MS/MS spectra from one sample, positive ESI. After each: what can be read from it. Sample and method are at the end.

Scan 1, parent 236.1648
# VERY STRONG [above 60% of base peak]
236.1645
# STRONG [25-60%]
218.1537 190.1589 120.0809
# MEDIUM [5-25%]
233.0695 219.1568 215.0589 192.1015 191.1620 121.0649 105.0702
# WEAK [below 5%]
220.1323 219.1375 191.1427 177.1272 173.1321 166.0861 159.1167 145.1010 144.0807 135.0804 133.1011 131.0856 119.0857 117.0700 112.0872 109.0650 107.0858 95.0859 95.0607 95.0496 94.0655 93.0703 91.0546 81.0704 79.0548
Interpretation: Ion formula C14H22NO2+; adduct and structure open. Confidence 0.99. tR 2.4 min.
Annotated peaks: 236.1645 precursor; 219.1375 C14H19O2+ loss of NH3; 218.1537 C14H20NO+ loss of H2O; 192.1015 C11H14NO2+ loss of C3H8; 191.1427 C13H19O+ loss of CH3NO; 190.1589 C13H20N+ loss of CH2O2; 177.1272 C12H17O+ loss of C2H5NO; 173.1321 C13H17+ loss of CH5NO2; 166.0861 C9H12NO2+ loss of C5H10; 159.1167 C12H15+ loss of C2H7NO2; 145.1010 C11H13+ loss of C3H9NO2; 135.0804 C9H11O+ loss of C5H11NO; 131.0856 C10H11+ loss of C4H11NO2; 121.0649 C8H9O+ loss of C6H13NO; 120.0809 C8H10N+ loss of C6H12O2; 119.0857 C9H11+ loss of C5H11NO2; 117.0700 C9H9+ loss of C5H13NO2; 109.0650 C7H9O+ loss of C7H13NO; 107.0858 C8H11+ loss of C6H11NO2; 105.0702 C8H9+ loss of C6H13NO2; 95.0859 C7H11+ loss of C7H11NO2; 95.0496 C6H7O+ loss of C8H15NO; 94.0655 C6H8N+ loss of C8H14O2; 93.0703 C7H9+ loss of C7H13NO2; 91.0546 C7H7+ loss of C7H15NO2; 81.0704 C6H9+ loss of C8H13NO2; 79.0548 C6H7+ loss of C8H15NO2

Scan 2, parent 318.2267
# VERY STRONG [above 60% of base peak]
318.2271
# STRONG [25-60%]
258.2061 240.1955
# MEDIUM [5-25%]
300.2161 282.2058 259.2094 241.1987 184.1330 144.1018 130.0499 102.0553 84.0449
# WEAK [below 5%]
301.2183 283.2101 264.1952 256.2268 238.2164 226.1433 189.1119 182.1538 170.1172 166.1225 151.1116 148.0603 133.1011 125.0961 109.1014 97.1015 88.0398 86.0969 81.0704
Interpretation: Ion C16H32NO5+, likely [M+H]+ of C16H31NO5; structure open. Confidence 0.98. tR 2.4 min.
Annotated peaks: 318.2271 precursor; 282.2058 C16H28NO3+ loss of 2 H2O; 264.1952 C16H26NO2+ loss of 3 H2O; 258.2061 C14H28NO3+ loss of C2H4O2; 256.2268 C15H30NO2+ loss of CH2O3; 240.1955 C14H26NO2+ loss of C2H6O3; 238.2164 C15H28NO+ loss of CH4O4; 189.1119 C9H17O4+ loss of C7H15NO; 184.1330 C10H18NO2+ loss of C6H14O3; 182.1538 C11H20NO+ loss of C5H12O4; 170.1172 C9H16NO2+ loss of C7H16O3; 166.1225 C10H16NO+ loss of C6H16O4; 151.1116 C10H15O+ loss of C6H17NO4; 148.0603 C5H10NO4+ loss of C11H22O; 144.1018 C7H14NO2+ loss of C9H18O3; 130.0499 C5H8NO3+ loss of C11H24O2; 109.1014 C8H13+; 102.0553 C4H8NO2+; 97.1015 C7H13+; 88.0398 C3H6NO2+; 86.0969 C5H12N+; 84.0449 C4H6NO+; 81.0704 C6H9+

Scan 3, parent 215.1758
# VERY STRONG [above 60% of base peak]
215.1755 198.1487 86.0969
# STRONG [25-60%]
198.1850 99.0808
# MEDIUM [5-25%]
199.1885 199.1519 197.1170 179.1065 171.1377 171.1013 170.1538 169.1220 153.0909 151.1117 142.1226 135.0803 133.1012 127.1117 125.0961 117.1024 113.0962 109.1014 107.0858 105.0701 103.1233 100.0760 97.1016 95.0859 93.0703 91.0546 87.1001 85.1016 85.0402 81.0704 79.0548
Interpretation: Tentative composition C11H23N2O2+. Confidence 0.70. tR 2.5 min.
Annotated peaks: 215.1755 precursor; 198.1487 C11H20NO2+ loss of NH3; 171.1377 C10H19O2+ loss of CH4N2; 170.1538 C10H20NO+ loss of CH3NO; 169.1220 C10H17O2+ loss of CH6N2; 151.1117 C10H15O+ loss of CH8N2O; 142.1226 C8H16NO+ loss of C3H7NO; 127.1117 C8H15O+ loss of C3H8N2O; 117.1024 C5H13N2O+ loss of C6H10O; 113.0962 C7H13O+ loss of C4H10N2O; 109.1014 C8H13+ loss of C3H10N2O2; 107.0858 C8H11+ loss of C3H12N2O2; 105.0701 C8H9+ loss of C3H14N2O2; 103.1233 C5H15N2+ loss of C6H8O2; 100.0760 C5H10NO+ loss of C6H13NO; 99.0808 C6H11O+ loss of C5H12N2O; 97.1016 C7H13+ loss of C4H10N2O2; 95.0859 C7H11+ loss of C4H12N2O2; 93.0703 C7H9+ loss of C4H14N2O2; 91.0546 C7H7+ loss of C4H16N2O2; 86.0969 C5H12N+ loss of C6H11NO2; 85.1016 C6H13+ loss of C5H10N2O2; 85.0402 C3H5N2O+ loss of C8H18O; 81.0704 C6H9+ loss of C5H14N2O2; 79.0548 C6H7+ loss of C5H16N2O2

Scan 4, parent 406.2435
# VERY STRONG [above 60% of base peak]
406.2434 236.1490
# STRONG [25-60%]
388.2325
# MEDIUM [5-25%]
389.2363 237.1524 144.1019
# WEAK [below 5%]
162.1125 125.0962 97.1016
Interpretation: Ion C19H36NO8+, likely [M+H]+ of C19H35NO8; structure open. Confidence 0.95. tR 2.4 min.
Annotated peaks: 406.2434 precursor; 388.2325 C19H34NO7+ loss of H2O; 236.1490 C10H22NO5+ loss of C9H14O3; 162.1125 C7H16NO3+; 144.1019 C7H14NO2+; 97.1016 C7H13+

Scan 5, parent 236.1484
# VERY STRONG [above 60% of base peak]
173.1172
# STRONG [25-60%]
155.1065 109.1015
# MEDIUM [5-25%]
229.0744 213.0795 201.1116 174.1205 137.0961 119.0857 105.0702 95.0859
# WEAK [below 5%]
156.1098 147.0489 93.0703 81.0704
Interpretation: Ion C10H22NO5+, likely [M+NH4]+ of C10H18O5; structure open. Confidence 0.93. tR 2.5 min.
Chance of each structure for C10H18O5 [M+NH4]+: 2-Hydroxydecanedioic acid, O=C(O)CCCCCCCC(O)C(=O)O (0.24); none of these (0.76)
Annotated peaks: 201.1116 C10H17O4+ loss of H2O + NH3; 173.1172 C9H17O3+ loss of CH5NO2; 155.1065 C9H15O2+ loss of CH7NO3; 137.0961 C9H13O+ loss of CH9NO4; 119.0857 C9H11+ loss of CH11NO5; 109.1015 C8H13+ loss of C2H9NO5; 105.0702 C8H9+ loss of C2H13NO5; 95.0859 C7H11+ loss of C3H11NO5; 93.0703 C7H9+ loss of C3H13NO5; 81.0704 C6H9+ loss of C4H13NO5

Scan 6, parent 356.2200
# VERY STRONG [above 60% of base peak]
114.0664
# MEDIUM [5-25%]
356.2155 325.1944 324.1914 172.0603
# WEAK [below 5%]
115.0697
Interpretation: Ion formula C17H30N3O5+; adduct and structure open. Confidence 0.91. tR 2.4 min.
Annotated peaks: 356.2155 precursor; 324.1914 C16H26N3O4+ loss of CH4O; 172.0603 C7H10NO4+ loss of C10H20N2O; 114.0664 C4H8N3O+

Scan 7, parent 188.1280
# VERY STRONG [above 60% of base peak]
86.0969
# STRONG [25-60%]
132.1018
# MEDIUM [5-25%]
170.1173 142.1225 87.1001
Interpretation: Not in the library, but it fragments like N-acetyl-l-leucine (CC(=O)NC(CC(C)C)C(=O)O) offset by +14.0157 = +CH2. That gives C9H17NO3 ([M+H]+). Suggests one more CH2 (methylated form or homolog). tR 2.4 min.
Annotated peaks: 170.1173 C9H16NO2+ loss of H2O; 142.1225 C8H16NO+ loss of CH2O2; 132.1018 C6H14NO2+ loss of C3H4O; 86.0969 C5H12N+ loss of C4H6O3

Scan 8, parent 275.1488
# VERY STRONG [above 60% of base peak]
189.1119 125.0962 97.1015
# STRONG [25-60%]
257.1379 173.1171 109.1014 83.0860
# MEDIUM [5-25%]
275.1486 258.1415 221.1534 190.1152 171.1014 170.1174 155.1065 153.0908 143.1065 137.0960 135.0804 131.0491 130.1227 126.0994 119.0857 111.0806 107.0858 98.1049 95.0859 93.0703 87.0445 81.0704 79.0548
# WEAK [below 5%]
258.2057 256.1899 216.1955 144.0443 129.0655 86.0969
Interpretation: Ion C13H23O6+, likely [M+H]+ of C13H22O6; structure open. Confidence 0.82. tR 2.4 min.
Annotated peaks: 275.1486 precursor; 257.1379 C13H21O5+ loss of H2O; 189.1119 C9H17O4+ loss of C4H6O2; 173.1171 C9H17O3+ loss of C4H6O3; 171.1014 C9H15O3+ loss of C4H8O3; 155.1065 C9H15O2+ loss of C4H8O4; 153.0908 C9H13O2+ loss of C4H10O4; 143.1065 C8H15O2+ loss of C5H8O4; 137.0960 C9H13O+ loss of C4H10O5; 135.0804 C9H11O+ loss of C4H12O5; 131.0491 C9H7O+ loss of C4H16O5; 119.0857 C9H11+ loss of C4H12O6; 111.0806 C7H11O+ loss of C6H12O5; 109.1014 C8H13+ loss of C5H10O6; 107.0858 C8H11+ loss of C5H12O6; 97.1015 C7H13+ loss of C6H10O6; 95.0859 C7H11+ loss of C6H12O6; 93.0703 C7H9+ loss of C6H14O6; 87.0445 C4H7O2+ loss of C9H16O4; 83.0860 C6H11+ loss of C7H12O6; 81.0704 C6H9+ loss of C7H14O6; 79.0548 C6H7+ loss of C7H16O6

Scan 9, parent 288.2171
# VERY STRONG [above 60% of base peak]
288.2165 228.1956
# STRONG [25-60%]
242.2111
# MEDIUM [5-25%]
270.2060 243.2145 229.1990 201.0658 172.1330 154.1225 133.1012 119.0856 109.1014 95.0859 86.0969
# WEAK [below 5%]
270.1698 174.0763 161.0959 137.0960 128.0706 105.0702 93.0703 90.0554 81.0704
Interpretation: Ion formula C15H30NO4+; adduct and structure open. Confidence 1.00. tR 2.5 min.
Annotated peaks: 288.2165 precursor; 270.2060 C15H28NO3+ loss of H2O; 242.2111 C14H28NO2+ loss of CH2O2; 228.1956 C13H26NO2+ loss of C2H4O2; 174.0763 C7H12NO4+ loss of C8H18; 172.1330 C9H18NO2+ loss of C6H12O2; 154.1225 C9H16NO+ loss of C6H14O3; 137.0960 C9H13O+ loss of C6H17NO3; 128.0706 C6H10NO2+ loss of C9H20O2; 119.0856 C9H11+ loss of C6H19NO4; 109.1014 C8H13+ loss of C7H17NO4; 105.0702 C8H9+ loss of C7H21NO4; 95.0859 C7H11+ loss of C8H19NO4; 93.0703 C7H9+ loss of C8H21NO4; 90.0554 C3H8NO2+ loss of C12H22O2; 86.0969 C5H12N+; 81.0704 C6H9+

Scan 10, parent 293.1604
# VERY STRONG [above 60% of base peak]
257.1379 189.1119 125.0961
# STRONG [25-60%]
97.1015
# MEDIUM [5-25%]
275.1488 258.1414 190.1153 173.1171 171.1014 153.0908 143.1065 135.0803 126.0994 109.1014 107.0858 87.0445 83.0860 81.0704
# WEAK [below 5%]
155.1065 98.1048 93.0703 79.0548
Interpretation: Level 3: related to MG 9:1;O2, with +CH2O (+30.0106 Da). Formula C13H24O7, [M+H]+. The link is tentative. tR 2.4 min.
Annotated peaks: 275.1488 C13H23O6+ loss of H2O; 257.1379 C13H21O5+ loss of 2 H2O; 189.1119 C9H17O4+ loss of C4H8O3; 173.1171 C9H17O3+ loss of C4H8O4; 171.1014 C9H15O3+ loss of C4H10O4; 155.1065 C9H15O2+ loss of C4H10O5; 153.0908 C9H13O2+ loss of C4H12O5; 143.1065 C8H15O2+ loss of C5H10O5; 135.0803 C9H11O+ loss of C4H14O6; 109.1014 C8H13+ loss of C5H12O7; 107.0858 C8H11+ loss of C5H14O7; 97.1015 C7H13+ loss of C6H12O7; 93.0703 C7H9+; 87.0445 C4H7O2+; 83.0860 C6H11+; 81.0704 C6H9+; 79.0548 C6H7+

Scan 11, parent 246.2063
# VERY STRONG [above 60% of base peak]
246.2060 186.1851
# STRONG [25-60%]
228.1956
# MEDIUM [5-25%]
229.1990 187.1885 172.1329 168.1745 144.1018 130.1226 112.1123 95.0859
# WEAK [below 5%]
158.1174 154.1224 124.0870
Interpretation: Ion C13H28NO3+, likely [M+H]+ of C13H27NO3; structure open. Confidence 0.98. tR 2.5 min.
Annotated peaks: 246.2060 precursor; 228.1956 C13H26NO2+ loss of H2O; 186.1851 C11H24NO+ loss of C2H4O2; 172.1329 C9H18NO2+ loss of C4H10O; 168.1745 C11H22N+ loss of C2H6O3; 158.1174 C8H16NO2+ loss of C5H12O; 144.1018 C7H14NO2+ loss of C6H14O; 130.1226 C7H16NO+ loss of C6H12O2; 112.1123 C7H14N+ loss of C6H14O3; 95.0859 C7H11+ loss of C6H17NO3

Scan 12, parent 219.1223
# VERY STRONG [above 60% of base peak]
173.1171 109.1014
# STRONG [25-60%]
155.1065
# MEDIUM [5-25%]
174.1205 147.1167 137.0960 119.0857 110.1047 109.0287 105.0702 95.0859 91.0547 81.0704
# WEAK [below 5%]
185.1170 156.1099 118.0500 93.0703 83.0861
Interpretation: Ion C10H19O5+, likely [M+H]+ of C10H18O5; structure open. Confidence 0.96. tR 2.5 min.
Chance of each structure for C10H18O5 [M+H]+: 2-Hydroxydecanedioic acid, O=C(O)CCCCCCCC(O)C(=O)O (0.44); none of these (0.56)
Annotated peaks: 173.1171 C9H17O3+ loss of CH2O2; 155.1065 C9H15O2+ loss of CH2O2 + H2O; 137.0960 C9H13O+ loss of CH6O4; 119.0857 C9H11+ loss of CH8O5; 109.1014 C8H13+ loss of C2H6O5; 109.0287 C6H5O2+ loss of C4H14O3; 105.0702 C8H9+ loss of C2H10O5; 95.0859 C7H11+ loss of C3H8O5; 93.0703 C7H9+ loss of C3H10O5; 91.0547 C7H7+ loss of C3H12O5; 83.0861 C6H11+ loss of C4H8O5; 81.0704 C6H9+ loss of C4H10O5

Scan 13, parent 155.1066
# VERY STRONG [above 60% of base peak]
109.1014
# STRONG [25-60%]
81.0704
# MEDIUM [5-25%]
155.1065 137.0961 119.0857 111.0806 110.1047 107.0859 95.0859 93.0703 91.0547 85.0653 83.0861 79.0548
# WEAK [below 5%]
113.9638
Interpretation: Ion formula C9H15O2+; adduct and structure open. Possibly formed in the source. Confidence 1.00. tR 2.5 min.
Annotated peaks: 155.1065 precursor; 137.0961 C9H13O+ loss of H2O; 119.0857 C9H11+ loss of 2 H2O; 111.0806 C7H11O+ loss of C2H4O; 109.1014 C8H13+ loss of CH2O2; 107.0859 C8H11+ loss of CH4O2; 95.0859 C7H11+ loss of C2H4O2; 93.0703 C7H9+ loss of C2H6O2; 91.0547 C7H7+ loss of C2H8O2; 85.0653 C5H9O+ loss of C4H6O; 83.0861 C6H11+ loss of C3H4O2; 81.0704 C6H9+ loss of C3H6O2; 79.0548 C6H7+ loss of C3H8O2

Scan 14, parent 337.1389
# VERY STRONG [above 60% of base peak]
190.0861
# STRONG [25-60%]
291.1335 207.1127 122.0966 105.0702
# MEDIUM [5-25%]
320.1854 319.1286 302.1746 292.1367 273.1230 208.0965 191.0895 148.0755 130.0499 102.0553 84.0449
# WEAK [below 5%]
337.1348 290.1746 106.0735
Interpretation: Ion C16H21N2O6+, likely [M+H]+ of C16H20N2O6; structure open. Confidence 1.00. tR 2.5 min.
Chance of each structure for C16H20N2O6 [M+H]+: O=C(O)CCC(NC(=O)CC(=O)NCCc1ccccc1)C(=O)O (in silico) (0.19); none of these (0.81)
Annotated peaks: 319.1286 C16H19N2O5+ loss of H2O; 291.1335 C15H19N2O4+ loss of CH2O2; 273.1230 C15H17N2O3+ loss of CH2O2 + H2O; 208.0965 C11H14NO3+ loss of C5H7NO3; 207.1127 C11H15N2O2+ loss of C5H6O4; 190.0861 C11H12NO2+ loss of C5H9NO4; 148.0755 C9H10NO+ loss of C7H11NO5; 130.0499 C5H8NO3+; 122.0966 C8H12N+; 105.0702 C8H9+; 102.0553 C4H8NO2+; 84.0449 C4H6NO+

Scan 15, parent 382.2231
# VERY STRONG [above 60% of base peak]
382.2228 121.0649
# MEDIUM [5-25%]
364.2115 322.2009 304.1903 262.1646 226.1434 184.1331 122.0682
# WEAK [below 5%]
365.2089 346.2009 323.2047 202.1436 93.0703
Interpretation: Tentative composition C20H32NO6+. Confidence 0.65. tR 2.5 min.
Annotated peaks: 382.2228 precursor; 364.2115 C20H30NO5+ loss of H2O; 346.2009 C20H28NO4+ loss of 2 H2O; 322.2009 C18H28NO4+ loss of C2H4O2; 304.1903 C18H26NO3+ loss of C2H6O3; 262.1646 C12H24NO5+ loss of C8H8O; 226.1434 C12H20NO3+ loss of C8H12O3; 202.1436 C10H20NO3+ loss of C10H12O3; 184.1331 C10H18NO2+ loss of C10H14O4; 121.0649 C8H9O+; 93.0703 C7H9+

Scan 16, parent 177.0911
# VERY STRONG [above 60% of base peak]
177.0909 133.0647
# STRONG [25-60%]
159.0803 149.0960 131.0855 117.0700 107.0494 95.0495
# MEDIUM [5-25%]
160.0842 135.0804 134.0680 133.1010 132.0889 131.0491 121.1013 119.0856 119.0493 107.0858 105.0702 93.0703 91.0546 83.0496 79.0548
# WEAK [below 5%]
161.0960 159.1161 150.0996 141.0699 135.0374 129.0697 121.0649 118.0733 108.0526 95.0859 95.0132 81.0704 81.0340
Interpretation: Ion formula C11H13O2+; adduct and structure open. Confidence 1.00. tR 2.4 min.
Annotated peaks: 177.0909 precursor; 159.0803 C11H11O+ loss of H2O; 149.0960 C10H13O+ loss of CO; 141.0699 C11H9+ loss of 2 H2O; 135.0804 C9H11O+ loss of C2H2O; 133.0647 C9H9O+ loss of C2H4O; 131.0855 C10H11+ loss of CH2O2; 131.0491 C9H7O+ loss of C2H6O; 129.0697 C10H9+ loss of CH4O2; 121.0649 C8H9O+ loss of C3H4O; 119.0856 C9H11+ loss of C2H2O2; 119.0493 C8H7O+ loss of C3H6O; 117.0700 C9H9+ loss of C2H4O2; 107.0858 C8H11+ loss of C3H2O2; 107.0494 C7H7O+ loss of C4H6O; 105.0702 C8H9+ loss of C3H4O2; 95.0859 C7H11+ loss of C4H2O2; 95.0495 C6H7O+ loss of C5H6O; 95.0132 C5H3O2+ loss of C6H10; 93.0703 C7H9+ loss of C4H4O2; 91.0546 C7H7+ loss of C4H6O2; 83.0496 C5H7O+ loss of C6H6O; 81.0704 C6H9+ loss of C5H4O2; 81.0340 C5H5O+ loss of C6H8O; 79.0548 C6H7+ loss of C5H6O2

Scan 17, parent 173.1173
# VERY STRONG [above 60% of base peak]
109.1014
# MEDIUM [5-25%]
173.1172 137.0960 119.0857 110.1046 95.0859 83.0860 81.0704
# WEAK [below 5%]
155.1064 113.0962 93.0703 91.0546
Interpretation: Ion formula C9H17O3+; adduct and structure open. Possibly formed in the source. Confidence 1.00. tR 2.5 min.
Annotated peaks: 173.1172 precursor; 155.1064 C9H15O2+ loss of H2O; 137.0960 C9H13O+ loss of 2 H2O; 119.0857 C9H11+ loss of 3 H2O; 113.0962 C7H13O+ loss of C2H4O2; 109.1014 C8H13+ loss of CH2O2 + H2O; 95.0859 C7H11+ loss of C2H6O3; 93.0703 C7H9+ loss of C2H8O3; 91.0546 C7H7+ loss of C2H10O3; 83.0860 C6H11+ loss of C3H6O3; 81.0704 C6H9+ loss of C3H8O3

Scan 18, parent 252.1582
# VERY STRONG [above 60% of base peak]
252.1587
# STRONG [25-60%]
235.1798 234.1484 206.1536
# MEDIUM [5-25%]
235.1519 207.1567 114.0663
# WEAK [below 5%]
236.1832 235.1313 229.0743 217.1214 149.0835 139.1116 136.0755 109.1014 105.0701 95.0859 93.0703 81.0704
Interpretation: Ion formula C14H22NO3+; adduct and structure open. Possibly formed in the source. Confidence 1.00. tR 2.5 min.
Annotated peaks: 252.1587 precursor; 234.1484 C14H20NO2+ loss of H2O; 206.1536 C13H20NO+ loss of CH2O2; 139.1116 C9H15O+ loss of C5H7NO2; 136.0755 C8H10NO+ loss of C6H12O2; 109.1014 C8H13+ loss of C6H9NO3; 105.0701 C8H9+ loss of C6H13NO3; 95.0859 C7H11+ loss of C7H11NO3; 93.0703 C7H9+ loss of C7H13NO3; 81.0704 C6H9+ loss of C8H13NO3

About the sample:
Organism listed for the study: Homo sapiens
MS platform: Q Exactive
Preparation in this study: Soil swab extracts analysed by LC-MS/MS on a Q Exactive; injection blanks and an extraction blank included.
Sample: setting: pine forest; treatment: corpse decomposition; time: 18 days since placement; material: soil beneath corpse left hip; health: post rupture
Study: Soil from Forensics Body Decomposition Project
